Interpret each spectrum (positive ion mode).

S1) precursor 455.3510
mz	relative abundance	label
455.3495	100	C30H47O3+ precursor
437.3395	17	C30H45O2+ (H2O lost)
205.1591	5
438.3431	5
187.1463	5	C14H19+
191.1434	5
421.3444	4
109.1010	4	C8H13+
397.3084	4	C27H41O2+ (C3H6O lost)
161.1314	3
Call: Composition C30H47O3+; not identified further. Retention time: 7.2 min.

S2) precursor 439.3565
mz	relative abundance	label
439.3545	100	C30H47O2+ precursor
421.3426	31	C30H45O+ (H2O lost)
109.1010	30	C8H13+
422.3484	6
184.0736	5
403.3326	4	C30H43+ (2 H2O lost)
175.1465	3	C13H19+
339.2596	3
119.0857	3	C9H11+
191.1447	3
Call: Composition C30H47O2+; not identified further. Retention time: 6.3 min.

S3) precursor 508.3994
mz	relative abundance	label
473.3608	100	C30H49O4+ (H2O + NH3 lost)
439.3549	56
457.3657	47
201.1631	33	C15H21+
233.1914	31
455.3503	29	C30H47O3+ (2 H2O + NH3 lost)
472.3523	22	C30H48O4+•
456.3581	17	C30H48O3+•
109.0995	17
215.1788	17	C16H23+
Call: Ion C30H54NO5+, likely [M+NH4]+ of C30H50O5; structure open. Retention time: 6.1 min.

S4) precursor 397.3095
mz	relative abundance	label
397.3093	100	C27H41O2+ precursor
379.2976	74	C27H39O+ (H2O lost)
380.3033	16
219.1740	11	C15H23O+ (C12H18O lost)
355.2607	11	C24H35O2+ (C3H6 lost)
175.1457	9
201.1627	8	C15H21+ (C12H20O2 lost)
199.1476	8	C15H19+ (C12H22O2 lost)
217.1551	8
191.1440	7
Call: Composition C27H41O2+; not identified further. Retention time: 6.4 min.

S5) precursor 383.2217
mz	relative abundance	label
313.1795	100	C20H25O3+ (C4H6O lost)
295.1702	58
163.0744	58	C10H11O2+
383.2175	22	C24H31O4+ precursor
267.1739	20	C19H23O+ (C5H8O3 lost)
135.0785	20
173.0948	18	C12H13O+
107.0855	18	C8H11+
314.1854	16
253.1216	14	C17H17O2+ (C7H14O2 lost)
Call: Composition C24H31O4+; not identified further. Retention time: 6.7 min.

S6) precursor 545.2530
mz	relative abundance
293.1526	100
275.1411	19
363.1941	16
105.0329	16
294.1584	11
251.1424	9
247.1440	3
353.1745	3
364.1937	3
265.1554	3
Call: Unassigned. Retention time: 7.2 min.

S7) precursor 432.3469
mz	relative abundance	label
397.3094	100	C27H41O2+ (H2O + NH3 lost)
415.3187	46	C27H43O3+ (NH3 lost)
398.3149	18
379.2963	17	C27H39O+ (2 H2O + NH3 lost)
416.3221	6
187.1490	5
175.1483	4
380.3024	4
191.1410	4
205.1590	3
Call: Ion C27H46NO3+, likely [M+NH4]+ of C27H42O3; structure open. Class: Steroids and steroid derivatives. Retention time: 6.0 min.

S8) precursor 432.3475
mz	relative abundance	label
415.3194	100	C27H43O3+ (NH3 lost)
397.3089	46	C27H41O2+ (H2O + NH3 lost)
416.3222	23
398.3124	10
379.2971	8	C27H39O+ (2 H2O + NH3 lost)
175.1474	3
273.2204	3
255.2095	2
432.3435	2	C27H46NO3+ precursor
247.2053	2
Call: Ion C27H46NO3+, likely [M+NH4]+ of C27H42O3; structure open. Class: Steroids and steroid derivatives. Retention time: 7.5 min.

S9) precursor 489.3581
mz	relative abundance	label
489.3563	100	C30H49O5+ precursor
305.2467	35	C20H33O2+ (C10H16O3 lost)
121.1006	15
453.3322	14	C30H45O3+ (2 H2O lost)
437.3383	13
109.1007	13	C8H13+
229.1943	12	C17H25+
455.3495	12
471.3451	12	C30H47O4+ (H2O lost)
395.2920	9	C27H39O2+ (C3H10O3 lost)
Call: Composition C30H49O5+; not identified further. Retention time: 6.8 min.

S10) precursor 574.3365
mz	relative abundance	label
295.1667	100	C20H23O2+
313.1797	56	C23H23N+•
267.1752	28
311.1607	27
296.1702	24
277.1559	23	C20H21O+
285.1827	19	C19H25O2+
151.0758	19
239.1092	18
314.1790	15	C12H28NO8+
Call: Composition C32H48NO8+; not identified further. Retention time: 6.0 min.

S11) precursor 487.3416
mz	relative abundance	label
487.3402	100	C30H47O5+ precursor
469.3292	83	C30H45O4+ (H2O lost)
163.1108	81	C11H15O+
181.1220	33	C11H17O2+
423.3221	30	C29H43O2+ (CH2O2 + H2O lost)
470.3315	18
165.0911	17
425.3395	13	C29H45O2+ (CH2O3 lost)
435.3210	10
145.0997	10	C11H13+
Call: Composition C30H47O5+; not identified further. Class: Prenol lipids. Retention time: 6.0 min.

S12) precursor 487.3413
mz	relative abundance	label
487.3411	100	C30H47O5+ precursor
469.3289	80	C30H45O4+ (H2O lost)
453.3330	54
471.3435	33
109.0996	30	C8H13+
470.3339	25
451.3175	21	C30H43O3+ (2 H2O lost)
435.3227	21
391.3377	17
305.2435	15
Call: Composition C30H47O5+; not identified further. Retention time: 7.4 min.

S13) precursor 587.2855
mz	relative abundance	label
253.1220	100	C17H17O2+
267.1372	69	C18H19O2+
587.2819	58	C32H43O10+ precursor
325.1414	43	C20H21O4+
279.1369	35	C19H19O2+
307.1323	32	C20H19O3+
297.1471	27	C19H21O3+
249.1267	19	C18H17O+
343.1534	19	C20H23O5+
203.0693	17	C12H11O3+
Call: Composition C32H43O10+; not identified further. Class: Prenol lipids. Retention time: 7.4 min.

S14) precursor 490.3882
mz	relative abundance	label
455.3507	100	C30H47O3+ (H2O + NH3 lost)
490.3874	20	C30H52NO4+ precursor
456.3542	20
437.3384	16	C30H45O2+ (2 H2O + NH3 lost)
473.3591	12	C30H49O4+ (NH3 lost)
175.1472	11	C13H19+
379.2975	10	C27H39O+ (C3H13NO3 lost)
397.3099	9
205.1575	8	C14H21O+
161.1322	8
Call: Composition C30H52NO4+; not identified further. Class: Prenol lipids. Retention time: 7.2 min.

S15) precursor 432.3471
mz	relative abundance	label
397.3086	100	C27H41O2+ (H2O + NH3 lost)
415.3198	40	C27H43O3+ (NH3 lost)
379.2965	24	C27H39O+ (2 H2O + NH3 lost)
398.3133	23
416.3204	9
175.1485	6
380.3020	6
161.1325	4
191.1432	3
415.2064	3
Call: Ion C27H46NO3+, likely [M+NH4]+ of C27H42O3; structure open. Class: Steroids and steroid derivatives. Retention time: 6.3 min.

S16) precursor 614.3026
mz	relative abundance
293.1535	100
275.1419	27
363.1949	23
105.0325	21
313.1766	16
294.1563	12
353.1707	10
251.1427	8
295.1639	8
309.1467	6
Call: No confident match or formula. Retention time: 7.1 min.

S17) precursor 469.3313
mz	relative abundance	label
469.3299	100	C30H45O4+ precursor
203.1063	21	C13H15O2+
435.3216	12
437.3025	7	C29H41O3+ (CH4O lost)
379.2599	7	C26H35O2+ (C4H10O2 lost)
451.3170	6	C30H43O3+ (H2O lost)
109.1011	6	C8H13+
417.3140	5
205.1223	5
203.1433	4
Call: Composition C30H45O4+; not identified further. Retention time: 7.2 min.

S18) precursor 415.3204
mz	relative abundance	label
415.3189	100	C27H43O3+ precursor
397.3092	44	C27H41O2+ (H2O lost)
398.3105	9
379.2984	9	C27H39O+ (2 H2O lost)
175.1469	8	C13H19+
235.1695	5
247.2043	4
161.1320	4
193.1577	4	C13H21O+
205.1584	3	C14H21O+
Call: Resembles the [M+H]+ spectrum of 9-acetyl-17-hydroxy-10,14-dimethyl-20-oxahexacyclo[11.9.0.0<2,10>.0<4,9>.0<14, 19>.0<19,21>]docosane (CC(=O)C12CCCCC1CC1C3CC4OC45CC(O)CCC5(C)C3CCC12C, m/z 387.2894); the precursor differs by +C2H4. Ion C27H43O3+, neutral C27H42O3. The formula is firmer than the structure. Retention time: 7.3 min.

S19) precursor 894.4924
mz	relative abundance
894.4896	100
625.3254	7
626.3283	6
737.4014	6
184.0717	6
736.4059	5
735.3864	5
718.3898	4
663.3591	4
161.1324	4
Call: Unassigned. Retention time: 7.0 min.

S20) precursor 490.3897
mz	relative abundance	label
455.3507	100	C30H47O3+ (H2O + NH3 lost)
456.3538	23
437.3387	17	C30H45O2+ (2 H2O + NH3 lost)
379.2977	14	C27H39O+ (C3H13NO3 lost)
175.1476	13	C13H19+
397.3085	12	C27H41O2+ (C3H11NO2 lost)
490.3874	10	C30H52NO4+ precursor
187.1480	10	C14H19+
191.1430	9	C13H19O+
205.1578	9	C14H21O+
Call: Ion C30H52NO4+, likely [M+NH4]+ of C30H48O4; structure open. Class: Prenol lipids. Retention time: 7.2 min.

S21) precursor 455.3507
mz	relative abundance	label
455.3510	100	C30H47O3+ precursor
437.3401	83	C30H45O2+ (H2O lost)
438.3470	21	C30H46O2+•
419.3279	20	C30H43O+ (2 H2O lost)
109.1003	16	C8H13+
123.1174	7
436.3300	7
147.1169	6	C11H15+
107.0866	6
397.3122	5
Call: Composition C30H47O3+; not identified further. Retention time: 6.5 min.

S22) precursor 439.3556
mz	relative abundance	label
439.3550	100	C30H47O2+ precursor
421.3457	27	C30H45O+ (H2O lost)
109.1003	25	C8H13+
422.3499	6
339.2664	5	C24H35O+ (C6H12O lost)
217.1920	4
403.3354	4	C30H43+ (2 H2O lost)
191.1438	3
189.1641	2
110.1035	2
Call: Composition C30H47O2+; not identified further. Retention time: 6.3 min.

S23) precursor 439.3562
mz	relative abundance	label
439.3549	100	C30H47O2+ precursor
421.3451	75	C30H45O+ (H2O lost)
422.3469	18
191.1434	12
217.1940	11	C16H25+
203.1807	10
403.3398	8
163.1096	7
205.1597	7
109.1006	7	C8H13+
Call: Composition C30H47O2+; not identified further. Retention time: 6.9 min.

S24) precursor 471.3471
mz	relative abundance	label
453.3337	100	C30H45O3+ (H2O lost)
471.3462	88	C30H47O4+ precursor
454.3398	18
367.2612	17	C25H35O2+ (C5H12O2 lost)
109.1010	16	C8H13+
435.3284	14
437.3421	12
291.2078	12
309.2248	11
419.3302	10
Call: Composition C30H47O4+; not identified further. Retention time: 6.8 min.

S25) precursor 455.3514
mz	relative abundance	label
455.3493	100	C30H47O3+ precursor
437.3401	95	C30H45O2+ (H2O lost)
379.2984	46	C27H39O+ (C3H8O2 lost)
205.1572	27	C14H21O+
191.1430	24	C13H19O+
397.3072	23	C27H41O2+ (C3H6O lost)
187.1472	22	C14H19+
173.1294	21
361.2890	19
175.1473	19	C13H19+
Call: Composition C30H47O3+; not identified further. Retention time: 7.4 min.

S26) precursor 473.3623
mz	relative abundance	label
473.3620	100	C30H49O4+ precursor
455.3511	71	C30H47O3+ (H2O lost)
437.3396	35	C30H45O2+ (2 H2O lost)
271.2395	23	C20H31+
439.3557	20
397.3119	17
456.3593	15	C30H48O3+•
109.1008	12	C8H13+
175.1484	11
161.1334	9
Call: Composition C30H49O4+; not identified further. Class: Prenol lipids. Retention time: 6.4 min.

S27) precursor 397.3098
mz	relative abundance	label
397.3098	100	C27H41O2+ precursor
379.2986	70	C27H39O+ (H2O lost)
355.2628	14	C24H35O2+ (C3H6 lost)
175.1474	12	C13H19+
199.1473	11	C15H19+ (C12H22O2 lost)
361.2851	10
173.1320	10	C13H17+
201.1637	9	C15H21+ (C12H20O2 lost)
177.1272	9	C12H17O+
380.3036	9
Call: Composition C27H41O2+; not identified further. Retention time: 7.1 min.

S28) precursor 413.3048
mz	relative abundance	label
413.3016	100	C27H41O3+ precursor
395.2929	34	C27H39O2+ (H2O lost)
119.0842	11	C9H11+
377.2819	11	C27H37O+ (2 H2O lost)
396.2964	7
229.1943	5	C17H25+ (C10H16O3 lost)
309.2157	5
157.0994	4	C12H13+
378.2887	4	C27H38O+•
171.1156	4	C13H15+
Call: Composition C27H41O3+; not identified further. Retention time: 6.8 min.

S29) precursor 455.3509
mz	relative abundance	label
455.3496	100	C30H47O3+ precursor
437.3398	54	C30H45O2+ (H2O lost)
109.1006	17	C8H13+
419.3293	14	C30H43O+ (2 H2O lost)
147.1189	13
438.3476	12	C30H46O2+•
397.3119	9
159.1156	8	C12H15+
201.1696	8
205.1576	8	C14H21O+
Call: Composition C30H47O3+; not identified further. Retention time: 6.1 min.

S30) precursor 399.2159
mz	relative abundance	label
311.1614	100	C20H23O3+ (C4H8O2 lost)
271.1313	89	C17H19O3+ (C7H12O2 lost)
293.1532	60	C20H21O2+ (C4H10O3 lost)
253.1211	53	C17H17O2+ (C7H14O3 lost)
189.1639	51
381.3088	50
295.1674	42	C20H23O2+ (C4H8O3 lost)
329.1748	31
201.1626	30	C15H21+ (C9H10O5 lost)
161.1296	29
Call: Composition C24H31O5+; not identified further. Retention time: 6.6 min.

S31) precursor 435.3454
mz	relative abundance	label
435.3424	100	C27H47O4+ precursor
161.1320	51
111.0806	49	C7H11O+
175.1478	40	C13H19+
417.3383	36
203.1801	34
401.3425	32
383.3270	31
109.0990	31
217.1937	28	C16H25+
Call: Composition C27H47O4+; not identified further. Retention time: 6.9 min.

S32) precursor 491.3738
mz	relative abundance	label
473.3610	100	C30H49O4+ (H2O lost)
455.3499	53	C30H47O3+ (2 H2O lost)
491.3731	32	C30H51O5+ precursor
474.3643	23
439.3551	20
121.1007	18
456.3537	16
337.2368	14	C20H33O4+ (C10H18O lost)
175.1475	13	C13H19+
161.1309	11
Call: Ion formula probably C30H51O5+. Retention time: 6.3 min.

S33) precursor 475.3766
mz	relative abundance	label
457.3670	100	C30H49O3+ (H2O lost)
439.3556	65	C30H47O2+ (2 H2O lost)
475.3757	33	C30H51O4+ precursor
458.3693	22
440.3615	14
421.3462	7	C30H45O+ (3 H2O lost)
289.2530	6
147.1159	6	C11H15+
397.3083	6	C27H41O2+ (C3H10O2 lost)
121.1012	6
Call: Composition C30H51O4+; not identified further. Retention time: 6.1 min.

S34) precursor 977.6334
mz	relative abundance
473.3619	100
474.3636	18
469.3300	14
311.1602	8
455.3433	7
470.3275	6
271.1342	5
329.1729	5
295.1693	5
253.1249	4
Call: No confident match or formula. Retention time: 7.3 min.

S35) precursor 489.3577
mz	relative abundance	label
489.3553	100	C30H49O5+ precursor
305.2458	32	C20H33O2+ (C10H16O3 lost)
121.1004	20
453.3330	17	C30H45O3+ (2 H2O lost)
455.3493	16
437.3410	14
109.1013	14	C8H13+
229.1951	12
471.3446	12	C30H47O4+ (H2O lost)
163.1486	10
Call: Composition C30H49O5+; not identified further. Retention time: 6.7 min.

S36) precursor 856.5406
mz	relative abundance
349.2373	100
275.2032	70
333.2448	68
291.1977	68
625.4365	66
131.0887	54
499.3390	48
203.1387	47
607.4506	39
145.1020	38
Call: No confident match or formula. Retention time: 7.4 min.

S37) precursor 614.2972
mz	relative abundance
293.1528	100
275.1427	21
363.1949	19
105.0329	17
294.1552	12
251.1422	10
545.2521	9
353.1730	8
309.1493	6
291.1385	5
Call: No annotation. Retention time: 7.2 min.

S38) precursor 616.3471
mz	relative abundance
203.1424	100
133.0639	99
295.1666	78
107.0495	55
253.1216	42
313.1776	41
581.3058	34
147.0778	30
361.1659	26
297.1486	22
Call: No annotation. Retention time: 6.9 min.

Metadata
Species: Euphorbia amygdaloides
MS platform: Maxis II q-TOF
Preparation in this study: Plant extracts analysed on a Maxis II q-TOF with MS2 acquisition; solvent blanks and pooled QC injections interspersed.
Title: Various plant parts
Accession: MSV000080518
